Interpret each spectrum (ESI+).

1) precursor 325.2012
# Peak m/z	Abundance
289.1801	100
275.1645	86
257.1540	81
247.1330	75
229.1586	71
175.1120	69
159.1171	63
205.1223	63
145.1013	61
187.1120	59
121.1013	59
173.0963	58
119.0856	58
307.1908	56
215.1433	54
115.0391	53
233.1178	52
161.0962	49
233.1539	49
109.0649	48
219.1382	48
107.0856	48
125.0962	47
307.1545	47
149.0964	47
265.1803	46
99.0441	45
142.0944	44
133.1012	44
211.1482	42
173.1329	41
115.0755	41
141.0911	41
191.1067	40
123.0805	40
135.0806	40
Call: The ion is C18H29O5+. (p = 1.00). tR 448 s.
Annotated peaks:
307.1908 C18H27O4+ loss of H2O
289.1801 C18H25O3+ loss of 2 H2O
275.1645 C17H23O3+ loss of CH6O2
265.1803 C16H25O3+ loss of C2H4O2
257.1540 C17H21O2+ loss of CH8O3
247.1330 C15H19O3+ loss of C3H10O2
233.1539 C15H21O2+ loss of C3H8O3
229.1586 C16H21O+ loss of C2H8O4
219.1382 C14H19O2+ loss of C4H10O3
215.1433 C15H19O+ loss of C3H10O4
211.1482 C16H19+ loss of C2H10O5
205.1223 C13H17O2+ loss of C5H12O3
191.1067 C12H15O2+ loss of C6H14O3
175.1120 C12H15O+ loss of C6H14O4
173.1329 C13H17+ loss of C5H12O5
173.0963 C12H13O+ loss of C6H16O4
161.0962 C11H13O+ loss of C7H16O4
159.1171 C12H15+ loss of C6H14O5
149.0964 C10H13O+ loss of C8H16O4
141.0911 C8H13O2+ loss of C10H16O3
135.0806 C9H11O+ loss of C9H18O4
133.1012 C10H13+ loss of C8H16O5
125.0962 C8H13O+
123.0805 C8H11O+
121.1013 C9H13+
119.0856 C9H11+
115.0755 C6H11O2+
115.0391 C5H7O3+
109.0649 C7H9O+
107.0856 C8H11+
99.0441 C5H7O2+

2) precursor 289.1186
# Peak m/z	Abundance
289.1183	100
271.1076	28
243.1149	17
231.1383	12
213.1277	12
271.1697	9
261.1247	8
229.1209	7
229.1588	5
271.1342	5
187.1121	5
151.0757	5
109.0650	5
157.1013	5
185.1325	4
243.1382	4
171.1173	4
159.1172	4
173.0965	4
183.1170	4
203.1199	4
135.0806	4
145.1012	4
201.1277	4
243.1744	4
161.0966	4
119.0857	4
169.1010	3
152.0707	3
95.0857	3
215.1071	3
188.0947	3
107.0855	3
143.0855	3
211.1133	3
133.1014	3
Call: C15H17N2O4+; most likely C15H16N2O4 as [M+H]+. No structure assigned. (p = 0.96). tR 450 s.
Annotated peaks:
289.1183 C15H17N2O4+ precursor
271.1076 C15H15N2O3+ loss of H2O
261.1247 C14H17N2O3+ loss of CO
215.1071 C14H15O2+ loss of CH2N2O2
201.1277 C14H17O+ loss of CN2O3
188.0947 C11H12N2O+•
187.1121 C13H15O+ loss of C2H2N2O3
185.1325 C14H17+ loss of CN2O4
183.1170 C14H15+ loss of CH2N2O4
173.0965 C12H13O+ loss of C3H4N2O3
171.1173 C13H15+ loss of C2H2N2O4
169.1010 C13H13+ loss of C2H4N2O4
161.0966 C11H13O+ loss of C4H4N2O3
159.1172 C12H15+ loss of C3H2N2O4
157.1013 C12H13+ loss of C3H4N2O4
152.0707 C8H10NO2+ loss of C7H7NO2
151.0757 C9H11O2+ loss of C6H6N2O2
143.0855 C11H11+ loss of C4H6N2O4
135.0806 C9H11O+ loss of C6H6N2O3
133.1014 C10H13+ loss of C5H4N2O4
119.0857 C9H11+ loss of C6H6N2O4
109.0650 C7H9O+ loss of C8H8N2O3
107.0855 C8H11+ loss of C7H6N2O4
95.0857 C7H11+ loss of C8H6N2O4

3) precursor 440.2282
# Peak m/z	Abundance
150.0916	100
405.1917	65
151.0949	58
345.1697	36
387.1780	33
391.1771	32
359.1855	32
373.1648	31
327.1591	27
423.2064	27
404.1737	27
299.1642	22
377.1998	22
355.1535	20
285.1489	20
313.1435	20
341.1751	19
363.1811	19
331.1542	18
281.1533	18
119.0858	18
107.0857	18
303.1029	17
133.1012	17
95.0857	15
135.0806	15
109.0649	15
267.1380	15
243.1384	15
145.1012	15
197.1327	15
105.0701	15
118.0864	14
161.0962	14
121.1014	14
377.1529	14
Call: The ion is C22H34NO8+. (p = 1.00). tR 451 s.
Annotated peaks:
405.1917 C22H29O7+ loss of H2O + NH3
373.1648 C21H25O6+ loss of CH9NO2
363.1811 C20H27O6+ loss of C2H7NO2
359.1855 C21H27O5+ loss of CH7NO3
355.1535 C21H23O5+ loss of CH11NO3
345.1697 C20H25O5+ loss of C2H9NO3
341.1751 C21H25O4+ loss of CH9NO4
331.1542 C19H23O5+ loss of C3H11NO3
327.1591 C20H23O4+ loss of C2H11NO4
313.1435 C19H21O4+ loss of C3H13NO4
299.1642 C19H23O3+ loss of C3H11NO5
281.1533 C19H21O2+ loss of C3H13NO6
243.1384 C16H19O2+ loss of C6H15NO6
197.1327 C15H17+
161.0962 C11H13O+
150.0916 C9H12NO+
135.0806 C9H11O+
133.1012 C10H13+
121.1014 C9H13+
119.0858 C9H11+
109.0649 C7H9O+
107.0857 C8H11+
105.0701 C8H9+
95.0857 C7H11+

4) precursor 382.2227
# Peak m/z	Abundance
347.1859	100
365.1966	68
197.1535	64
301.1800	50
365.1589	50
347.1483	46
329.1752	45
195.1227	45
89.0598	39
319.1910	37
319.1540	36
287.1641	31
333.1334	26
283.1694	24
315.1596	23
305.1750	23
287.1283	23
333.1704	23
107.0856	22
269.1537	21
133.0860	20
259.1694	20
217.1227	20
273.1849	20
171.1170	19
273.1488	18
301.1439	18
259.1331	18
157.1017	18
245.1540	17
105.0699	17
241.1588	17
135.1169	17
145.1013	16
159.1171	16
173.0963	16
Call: C20H32NO6+; most likely C20H28O6 as [M+NH4]+. No structure assigned. (p = 0.96). tR 451 s.
Annotated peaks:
365.1966 C20H29O6+ loss of NH3
347.1859 C20H27O5+ loss of H2O + NH3
333.1704 C19H25O5+ loss of CH7NO
329.1752 C20H25O4+ loss of 2 H2O + NH3
319.1910 C19H27O4+ loss of CH5NO2
319.1540 C18H23O5+ loss of C2H9NO
315.1596 C19H23O4+ loss of CH9NO2
305.1750 C18H25O4+ loss of C2H7NO2
301.1800 C19H25O3+ loss of CH7NO3
301.1439 C18H21O4+ loss of C2H11NO2
287.1641 C18H23O3+ loss of C2H9NO3
287.1283 C17H19O4+ loss of C3H13NO2
283.1694 C19H23O2+ loss of CH9NO4
273.1849 C18H25O2+ loss of C2H7NO4
273.1488 C17H21O3+ loss of C3H11NO3
269.1537 C18H21O2+ loss of C2H11NO4
259.1694 C17H23O2+ loss of C3H9NO4
245.1540 C16H21O2+ loss of C4H11NO4
241.1588 C17H21O+ loss of C3H11NO5
217.1227 C14H17O2+ loss of C6H15NO4
197.1535 C12H21O2+ loss of C8H11NO4
195.1227 C8H19O5+ loss of C12H13NO
173.0963 C12H13O+
171.1170 C13H15+
159.1171 C12H15+
157.1017 C12H13+
135.1169 C10H15+
133.0860 C6H13O3+
107.0856 C8H11+
105.0699 C8H9+
89.0598 C4H9O2+

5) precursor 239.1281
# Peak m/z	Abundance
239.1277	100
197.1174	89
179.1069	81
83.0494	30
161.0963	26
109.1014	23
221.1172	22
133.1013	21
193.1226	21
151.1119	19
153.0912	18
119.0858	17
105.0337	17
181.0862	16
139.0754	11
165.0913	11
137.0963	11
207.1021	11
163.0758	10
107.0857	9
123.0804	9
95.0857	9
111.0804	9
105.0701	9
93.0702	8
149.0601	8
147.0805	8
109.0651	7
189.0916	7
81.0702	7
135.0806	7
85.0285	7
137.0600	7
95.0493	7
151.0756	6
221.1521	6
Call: C13H19O4+; most likely C13H18O4 as [M+H]+. No structure assigned. (p = 0.97). tR 452 s.
Annotated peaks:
239.1277 C13H19O4+ precursor
221.1172 C13H17O3+ loss of H2O
207.1021 C12H15O3+ loss of CH4O
197.1174 C11H17O3+ loss of C2H2O
193.1226 C12H17O2+ loss of CH2O2
189.0916 C12H13O2+ loss of CH6O2
181.0862 C10H13O3+ loss of C3H6O
179.1069 C11H15O2+ loss of C2H4O2
165.0913 C10H13O2+ loss of C3H6O2
163.0758 C10H11O2+ loss of C3H8O2
161.0963 C11H13O+ loss of C2H6O3
153.0912 C9H13O2+ loss of C4H6O2
151.1119 C10H15O+ loss of C3H4O3
151.0756 C9H11O2+ loss of C4H8O2
149.0601 C9H9O2+ loss of C4H10O2
147.0805 C10H11O+ loss of C3H8O3
139.0754 C8H11O2+ loss of C5H8O2
137.0963 C9H13O+ loss of C4H6O3
137.0600 C8H9O2+ loss of C5H10O2
135.0806 C9H11O+ loss of C4H8O3
133.1013 C10H13+ loss of C3H6O4
123.0804 C8H11O+ loss of C5H8O3
119.0858 C9H11+ loss of C4H8O4
111.0804 C7H11O+ loss of C6H8O3
109.1014 C8H13+ loss of C5H6O4
109.0651 C7H9O+ loss of C6H10O3
107.0857 C8H11+ loss of C5H8O4
105.0701 C8H9+ loss of C5H10O4
105.0337 C7H5O+ loss of C6H14O3
95.0857 C7H11+ loss of C6H8O4
95.0493 C6H7O+ loss of C7H12O3
93.0702 C7H9+ loss of C6H10O4
85.0285 C4H5O2+ loss of C9H14O2
83.0494 C5H7O+ loss of C8H12O3
81.0702 C6H9+ loss of C7H10O4

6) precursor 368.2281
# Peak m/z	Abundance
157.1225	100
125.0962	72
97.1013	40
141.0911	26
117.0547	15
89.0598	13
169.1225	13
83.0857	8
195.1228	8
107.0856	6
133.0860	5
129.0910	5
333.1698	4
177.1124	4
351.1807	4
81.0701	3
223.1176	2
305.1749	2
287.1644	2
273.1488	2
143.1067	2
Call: C16H34NO8+; most likely C16H30O8 as [M+NH4]+. No structure assigned. (p = 0.90). tR 454 s.
Annotated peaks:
195.1228 C8H19O5+ loss of C8H15NO3
169.1225 C10H17O2+ loss of C6H17NO6
157.1225 C9H17O2+
141.0911 C8H13O2+
133.0860 C6H13O3+
129.0910 C7H13O2+
125.0962 C8H13O+
117.0547 C5H9O3+
107.0856 C8H11+
97.1013 C7H13+
89.0598 C4H9O2+
83.0857 C6H11+

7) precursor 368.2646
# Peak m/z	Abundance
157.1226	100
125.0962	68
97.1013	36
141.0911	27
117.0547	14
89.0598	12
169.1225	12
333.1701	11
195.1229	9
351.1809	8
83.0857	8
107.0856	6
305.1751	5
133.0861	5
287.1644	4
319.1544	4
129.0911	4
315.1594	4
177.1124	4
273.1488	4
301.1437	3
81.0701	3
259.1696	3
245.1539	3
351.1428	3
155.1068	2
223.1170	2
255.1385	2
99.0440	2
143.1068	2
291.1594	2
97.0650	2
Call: C17H38NO7+; most likely C17H34O7 as [M+NH4]+. No structure assigned. (p = 0.96). tR 455 s.
Annotated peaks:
195.1229 C8H19O5+ loss of C9H19NO2
177.1124 C8H17O4+ loss of C9H21NO3
169.1225 C10H17O2+ loss of C7H21NO5
157.1226 C9H17O2+
141.0911 C8H13O2+
133.0861 C6H13O3+
129.0911 C7H13O2+
125.0962 C8H13O+
117.0547 C5H9O3+
107.0856 C8H11+
97.1013 C7H13+
89.0598 C4H9O2+
83.0857 C6H11+

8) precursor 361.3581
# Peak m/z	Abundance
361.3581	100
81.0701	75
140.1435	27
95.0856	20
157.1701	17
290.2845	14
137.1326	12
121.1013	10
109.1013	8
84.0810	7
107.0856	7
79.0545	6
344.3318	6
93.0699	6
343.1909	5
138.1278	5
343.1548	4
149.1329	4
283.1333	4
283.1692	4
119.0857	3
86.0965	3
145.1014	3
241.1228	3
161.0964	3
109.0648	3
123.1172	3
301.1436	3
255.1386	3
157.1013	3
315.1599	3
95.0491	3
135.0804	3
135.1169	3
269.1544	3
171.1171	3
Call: C24H45N2+; most likely C24H44N2 as [M+H]+. No structure assigned. (p = 0.94). tR 456 s.
Candidates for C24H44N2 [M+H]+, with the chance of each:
0.21 CC(C)=CCCC(C)=CCCC(C)=CCN(CC=C(C)C)CCCCN (in silico)
0.79 none of these
Annotated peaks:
361.3581 C24H45N2+ precursor
344.3318 C24H42N+ loss of NH3
290.2845 C20H36N+ loss of C4H9N
157.1701 C9H21N2+
149.1329 C11H17+
140.1435 C9H18N+
138.1278 C9H16N+
137.1326 C10H17+
123.1172 C9H15+
121.1013 C9H13+
119.0857 C9H11+
109.1013 C8H13+
107.0856 C8H11+
95.0856 C7H11+
93.0699 C7H9+
86.0965 C5H12N+
84.0810 C5H10N+
81.0701 C6H9+
79.0545 C6H7+

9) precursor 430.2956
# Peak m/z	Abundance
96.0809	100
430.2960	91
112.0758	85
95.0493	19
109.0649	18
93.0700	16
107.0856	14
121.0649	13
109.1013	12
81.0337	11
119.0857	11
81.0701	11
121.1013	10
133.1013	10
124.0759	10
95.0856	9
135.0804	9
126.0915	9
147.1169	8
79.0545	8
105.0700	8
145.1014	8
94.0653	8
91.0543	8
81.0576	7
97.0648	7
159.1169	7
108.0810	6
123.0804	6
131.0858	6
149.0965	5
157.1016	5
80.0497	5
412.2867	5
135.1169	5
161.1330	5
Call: The ion is C26H40NO4+. (p = 1.00). tR 458 s.
Annotated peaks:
430.2960 C26H40NO4+ precursor
161.1330 C12H17+
159.1169 C12H15+
157.1016 C12H13+
149.0965 C10H13O+
147.1169 C11H15+
135.1169 C10H15+
135.0804 C9H11O+
133.1013 C10H13+
131.0858 C10H11+
126.0915 C7H12NO+
124.0759 C7H10NO+
123.0804 C8H11O+
121.1013 C9H13+
121.0649 C8H9O+
119.0857 C9H11+
112.0758 C6H10NO+
109.1013 C8H13+
109.0649 C7H9O+
108.0810 C7H10N+
107.0856 C8H11+
105.0700 C8H9+
97.0648 C6H9O+
96.0809 C6H10N+
95.0856 C7H11+
95.0493 C6H7O+
94.0653 C6H8N+
93.0700 C7H9+
91.0543 C7H7+
81.0701 C6H9+
81.0337 C5H5O+
80.0497 C5H6N+
79.0545 C6H7+

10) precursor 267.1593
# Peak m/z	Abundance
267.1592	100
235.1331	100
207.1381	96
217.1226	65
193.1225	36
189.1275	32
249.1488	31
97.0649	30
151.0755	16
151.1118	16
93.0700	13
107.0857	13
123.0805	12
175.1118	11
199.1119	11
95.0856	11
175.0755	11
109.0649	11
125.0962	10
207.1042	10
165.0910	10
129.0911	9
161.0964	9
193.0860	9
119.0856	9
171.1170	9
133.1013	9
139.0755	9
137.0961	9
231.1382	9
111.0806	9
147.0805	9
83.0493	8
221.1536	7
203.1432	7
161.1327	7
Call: The ion is C15H23O4+. (p = 1.00). tR 458 s.
Annotated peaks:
267.1592 C15H23O4+ precursor
249.1488 C15H21O3+ loss of H2O
235.1331 C14H19O3+ loss of CH4O
231.1382 C15H19O2+ loss of 2 H2O
221.1536 C14H21O2+ loss of CH2O2
217.1226 C14H17O2+ loss of CH6O2
207.1381 C13H19O2+ loss of C2H4O2
203.1432 C14H19O+ loss of CH2O2 + H2O
199.1119 C14H15O+ loss of CH8O3
193.1225 C12H17O2+ loss of C3H6O2
193.0860 C11H13O3+ loss of C4H10O
189.1275 C13H17O+ loss of C2H6O3
175.1118 C12H15O+ loss of C3H8O3
171.1170 C13H15+ loss of C2H8O4
165.0910 C10H13O2+ loss of C5H10O2
161.1327 C12H17+ loss of C3H6O4
161.0964 C11H13O+ loss of C4H10O3
151.1118 C10H15O+ loss of C5H8O3
151.0755 C9H11O2+ loss of C6H12O2
147.0805 C10H11O+ loss of C5H12O3
139.0755 C8H11O2+ loss of C7H12O2
137.0961 C9H13O+ loss of C6H10O3
133.1013 C10H13+ loss of C5H10O4
129.0911 C7H13O2+ loss of C8H10O2
125.0962 C8H13O+ loss of C7H10O3
123.0805 C8H11O+ loss of C7H12O3
119.0856 C9H11+ loss of C6H12O4
111.0806 C7H11O+ loss of C8H12O3
109.0649 C7H9O+ loss of C8H14O3
107.0857 C8H11+ loss of C7H12O4
97.0649 C6H9O+ loss of C9H14O3
95.0856 C7H11+ loss of C8H12O4
93.0700 C7H9+ loss of C8H14O4
83.0493 C5H7O+ loss of C10H16O3

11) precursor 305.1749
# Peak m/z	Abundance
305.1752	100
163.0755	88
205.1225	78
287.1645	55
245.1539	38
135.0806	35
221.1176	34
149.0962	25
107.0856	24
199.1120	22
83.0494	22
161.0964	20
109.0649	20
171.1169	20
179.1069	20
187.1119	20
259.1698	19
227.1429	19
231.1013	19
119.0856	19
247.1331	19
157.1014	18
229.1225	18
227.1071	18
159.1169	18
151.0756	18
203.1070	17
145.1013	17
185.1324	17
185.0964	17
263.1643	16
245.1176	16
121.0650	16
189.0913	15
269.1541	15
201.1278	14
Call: The ion is C18H25O4+. (p = 1.00). tR 460 s.
Annotated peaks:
305.1752 C18H25O4+ precursor
287.1645 C18H23O3+ loss of H2O
269.1541 C18H21O2+ loss of 2 H2O
263.1643 C16H23O3+ loss of C2H2O
259.1698 C17H23O2+ loss of CH2O2
247.1331 C15H19O3+ loss of C3H6O
245.1539 C16H21O2+ loss of C2H4O2
245.1176 C15H17O3+ loss of C3H8O
231.1013 C14H15O3+ loss of C4H10O
229.1225 C15H17O2+ loss of C3H8O2
227.1429 C16H19O+ loss of C2H6O3
227.1071 C15H15O2+ loss of C3H10O2
221.1176 C13H17O3+ loss of C5H8O
205.1225 C13H17O2+ loss of C5H8O2
203.1070 C13H15O2+ loss of C5H10O2
201.1278 C14H17O+ loss of C4H8O3
199.1120 C14H15O+ loss of C4H10O3
189.0913 C12H13O2+ loss of C6H12O2
187.1119 C13H15O+ loss of C5H10O3
185.1324 C14H17+ loss of C4H8O4
185.0964 C13H13O+ loss of C5H12O3
179.1069 C11H15O2+ loss of C7H10O2
171.1169 C13H15+ loss of C5H10O4
163.0755 C10H11O2+ loss of C8H14O2
161.0964 C11H13O+ loss of C7H12O3
159.1169 C12H15+ loss of C6H10O4
157.1014 C12H13+ loss of C6H12O4
151.0756 C9H11O2+ loss of C9H14O2
149.0962 C10H13O+ loss of C8H12O3
135.0806 C9H11O+ loss of C9H14O3
121.0650 C8H9O+ loss of C10H16O3
119.0856 C9H11+ loss of C9H14O4
109.0649 C7H9O+ loss of C11H16O3
107.0856 C8H11+ loss of C10H14O4
83.0494 C5H7O+

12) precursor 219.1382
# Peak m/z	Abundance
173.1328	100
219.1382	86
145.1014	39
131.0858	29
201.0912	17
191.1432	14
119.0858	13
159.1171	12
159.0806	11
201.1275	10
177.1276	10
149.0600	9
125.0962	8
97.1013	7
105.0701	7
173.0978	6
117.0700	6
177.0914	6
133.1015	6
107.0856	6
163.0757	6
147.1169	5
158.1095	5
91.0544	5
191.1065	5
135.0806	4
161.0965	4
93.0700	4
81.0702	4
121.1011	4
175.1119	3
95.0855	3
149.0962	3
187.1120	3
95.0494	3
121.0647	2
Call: The ion is C14H19O2+. (p = 1.00). tR 462 s.
Annotated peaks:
219.1382 C14H19O2+ precursor
201.1275 C14H17O+ loss of H2O
191.1432 C13H19O+ loss of CO
191.1065 C12H15O2+ loss of C2H4
177.1276 C12H17O+ loss of C2H2O
177.0914 C11H13O2+ loss of C3H6
173.1328 C13H17+ loss of CH2O2
163.0757 C10H11O2+ loss of C4H8
161.0965 C11H13O+ loss of C3H6O
159.1171 C12H15+ loss of C2H4O2
159.0806 C11H11O+ loss of C3H8O
149.0600 C9H9O2+ loss of C5H10
147.1169 C11H15+ loss of C3H4O2
135.0806 C9H11O+ loss of C5H8O
133.1015 C10H13+ loss of C4H6O2
131.0858 C10H11+ loss of C4H8O2
125.0962 C8H13O+ loss of C6H6O
119.0858 C9H11+ loss of C5H8O2
117.0700 C9H9+ loss of C5H10O2
107.0856 C8H11+ loss of C6H8O2
105.0701 C8H9+ loss of C6H10O2
97.1013 C7H13+ loss of C7H6O2
93.0700 C7H9+ loss of C7H10O2
91.0544 C7H7+ loss of C7H12O2
81.0702 C6H9+ loss of C8H10O2

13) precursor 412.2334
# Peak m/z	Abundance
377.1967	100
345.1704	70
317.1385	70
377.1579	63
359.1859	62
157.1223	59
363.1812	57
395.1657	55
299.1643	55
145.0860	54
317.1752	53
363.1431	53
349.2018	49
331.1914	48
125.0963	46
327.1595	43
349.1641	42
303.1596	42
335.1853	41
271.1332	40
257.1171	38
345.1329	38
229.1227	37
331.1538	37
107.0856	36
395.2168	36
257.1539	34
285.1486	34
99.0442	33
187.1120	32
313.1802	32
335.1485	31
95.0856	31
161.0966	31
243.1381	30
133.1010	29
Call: C21H34NO7+; most likely C21H30O7 as [M+NH4]+. No structure assigned. (p = 0.98). tR 464 s.
Annotated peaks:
377.1967 C21H29O6+ loss of H2O + NH3
363.1812 C20H27O6+ loss of CH7NO
359.1859 C21H27O5+ loss of 2 H2O + NH3
349.2018 C20H29O5+ loss of CH5NO2
349.1641 C19H25O6+ loss of C2H9NO
345.1704 C20H25O5+ loss of CH9NO2
335.1853 C19H27O5+ loss of C2H7NO2
335.1485 C18H23O6+ loss of C3H11NO
331.1914 C20H27O4+ loss of CH7NO3
331.1538 C19H23O5+ loss of C2H11NO2
327.1595 C20H23O4+ loss of CH11NO3
317.1752 C19H25O4+ loss of C2H9NO3
317.1385 C18H21O5+ loss of C3H13NO2
313.1802 C20H25O3+ loss of CH9NO4
303.1596 C18H23O4+ loss of C3H11NO3
299.1643 C19H23O3+ loss of C2H11NO4
285.1486 C18H21O3+ loss of C3H13NO4
187.1120 C13H15O+
161.0966 C11H13O+
157.1223 C9H17O2+
133.1010 C10H13+
125.0963 C8H13O+
107.0856 C8H11+
99.0442 C5H7O2+
95.0856 C7H11+

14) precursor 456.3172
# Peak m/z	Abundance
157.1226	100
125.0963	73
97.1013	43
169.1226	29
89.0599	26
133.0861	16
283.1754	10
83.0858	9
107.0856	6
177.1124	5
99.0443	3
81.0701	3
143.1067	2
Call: C21H46NO9+; most likely C21H42O9 as [M+NH4]+. No structure assigned. Likely class: Fatty Acyls. (p = 0.99). tR 465 s.
Annotated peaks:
283.1754 C12H27O7+ loss of C9H19NO2
177.1124 C8H17O4+
169.1226 C10H17O2+
157.1226 C9H17O2+
133.0861 C6H13O3+
125.0963 C8H13O+
107.0856 C8H11+
97.1013 C7H13+
89.0599 C4H9O2+
83.0858 C6H11+

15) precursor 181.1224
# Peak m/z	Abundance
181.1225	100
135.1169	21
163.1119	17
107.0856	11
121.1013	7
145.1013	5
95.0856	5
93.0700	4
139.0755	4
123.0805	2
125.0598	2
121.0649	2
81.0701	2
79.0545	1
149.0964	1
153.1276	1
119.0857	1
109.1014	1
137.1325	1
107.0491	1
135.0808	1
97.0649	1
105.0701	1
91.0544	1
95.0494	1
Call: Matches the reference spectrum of Dihydroactinidiolide. Formula C11H16O2, ion [M+H]+, structure CC1(C)CCCC2(C)OC(=O)C=C12. A positional isomer or stereoisomer could give the same spectrum. Compound class: Organoheterocyclic compounds / Benzofurans. tR 466 s.
Annotated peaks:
181.1225 C11H17O2+ precursor
163.1119 C11H15O+ loss of H2O
153.1276 C10H17O+ loss of CO
139.0755 C8H11O2+ loss of C3H6
137.1325 C10H17+ loss of CO2
135.1169 C10H15+ loss of CH2O2
125.0598 C7H9O2+ loss of C4H8
123.0805 C8H11O+ loss of C3H6O
121.1013 C9H13+ loss of C2H4O2
121.0649 C8H9O+ loss of C3H8O
119.0857 C9H11+ loss of C2H6O2
109.1014 C8H13+ loss of C3H4O2
107.0856 C8H11+ loss of C3H6O2
107.0491 C7H7O+ loss of C4H10O
105.0701 C8H9+ loss of C3H8O2
97.0649 C6H9O+ loss of C5H8O
95.0856 C7H11+ loss of C4H6O2
93.0700 C7H9+ loss of C4H8O2
91.0544 C7H7+ loss of C4H10O2
81.0701 C6H9+ loss of C5H8O2
79.0545 C6H7+ loss of C5H10O2

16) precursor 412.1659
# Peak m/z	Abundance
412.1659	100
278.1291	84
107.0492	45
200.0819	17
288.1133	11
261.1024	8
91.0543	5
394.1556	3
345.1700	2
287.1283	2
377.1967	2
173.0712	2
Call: Level 2: Coelenteramide | C25H21N3O3 | [M+H]+ | O=C(Cc1ccc(O)cc1)Nc1ncc(-c2ccc(O)cc2)nc1Cc1ccccc1. Class: Benzene and substituted derivatives. tR 467 s.
Annotated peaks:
412.1659 C25H22N3O3+ precursor
394.1556 C25H20N3O2+ loss of H2O
288.1133 C18H14N3O+ loss of C7H8O2
278.1291 C17H16N3O+ (piece *Nc1ncc(-c2ccc(O)cc2)nc1Cc1ccccc1)
261.1024 C17H13N2O+ (piece *c1ncc(-c2ccc(O)cc2)nc1Cc1ccccc1)
200.0819 C11H10N3O+
107.0492 C7H7O+ hydroxybenzyl
91.0543 C7H7+ benzyl/tropylium

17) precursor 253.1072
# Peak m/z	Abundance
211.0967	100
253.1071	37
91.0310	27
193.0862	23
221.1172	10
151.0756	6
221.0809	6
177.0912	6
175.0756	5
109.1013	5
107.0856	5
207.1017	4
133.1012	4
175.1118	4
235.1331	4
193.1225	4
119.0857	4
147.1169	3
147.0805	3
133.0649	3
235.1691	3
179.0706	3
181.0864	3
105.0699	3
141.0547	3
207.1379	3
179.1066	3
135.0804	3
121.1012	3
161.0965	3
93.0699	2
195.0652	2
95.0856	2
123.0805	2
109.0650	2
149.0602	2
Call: The ion is C13H17O5+. (p = 1.00). tR 467 s.
Annotated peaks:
253.1071 C13H17O5+ precursor
221.0809 C12H13O4+ loss of CH4O
211.0967 C11H15O4+ loss of C2H2O
207.1017 C12H15O3+ loss of CH2O2
193.0862 C11H13O3+ loss of C2H4O2
177.0912 C11H13O2+ loss of C2H4O3
175.0756 C11H11O2+ loss of C2H6O3
151.0756 C9H11O2+ loss of C4H6O3
109.1013 C8H13+ loss of C5H4O5
107.0856 C8H11+ loss of C5H6O5

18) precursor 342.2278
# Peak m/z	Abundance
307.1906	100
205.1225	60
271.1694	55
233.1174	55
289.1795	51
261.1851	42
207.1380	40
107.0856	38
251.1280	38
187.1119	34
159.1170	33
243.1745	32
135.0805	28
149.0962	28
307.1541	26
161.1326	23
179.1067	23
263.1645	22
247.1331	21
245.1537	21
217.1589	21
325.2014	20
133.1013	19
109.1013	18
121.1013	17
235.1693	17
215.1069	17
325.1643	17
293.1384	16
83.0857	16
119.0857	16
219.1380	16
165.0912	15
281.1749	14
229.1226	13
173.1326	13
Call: C18H32NO5+; most likely C18H28O5 as [M+NH4]+. No structure assigned. (p = 0.99). tR 468 s.
Annotated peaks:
325.2014 C18H29O5+ loss of NH3
307.1906 C18H27O4+ loss of H2O + NH3
289.1795 C18H25O3+ loss of 2 H2O + NH3
281.1749 C16H25O4+ loss of C2H7NO
271.1694 C18H23O2+ loss of H9NO3
263.1645 C16H23O3+ loss of C2H9NO2
261.1851 C17H25O2+ loss of CH7NO3
247.1331 C15H19O3+ loss of C3H13NO2
245.1537 C16H21O2+ loss of C2H11NO3
243.1745 C17H23O+ loss of CH9NO4
235.1693 C15H23O2+ loss of C3H9NO3
229.1226 C15H17O2+ loss of C3H15NO3
217.1589 C15H21O+ loss of C3H11NO4
207.1380 C13H19O2+ loss of C5H13NO3
187.1119 C13H15O+ loss of C5H17NO4
179.1067 C11H15O2+ loss of C7H17NO3
173.1326 C13H17+ loss of C5H15NO5
165.0912 C10H13O2+ loss of C8H19NO3
161.1326 C12H17+ loss of C6H15NO5
159.1170 C12H15+ loss of C6H17NO5
149.0962 C10H13O+ loss of C8H19NO4
135.0805 C9H11O+
133.1013 C10H13+
121.1013 C9H13+
119.0857 C9H11+
109.1013 C8H13+
107.0856 C8H11+
83.0857 C6H11+

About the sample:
Source given for the study: Ocean Environmental Samples
Mass spectrometer: Q Exactive
Sample metadata: method: Q Exactive
Title: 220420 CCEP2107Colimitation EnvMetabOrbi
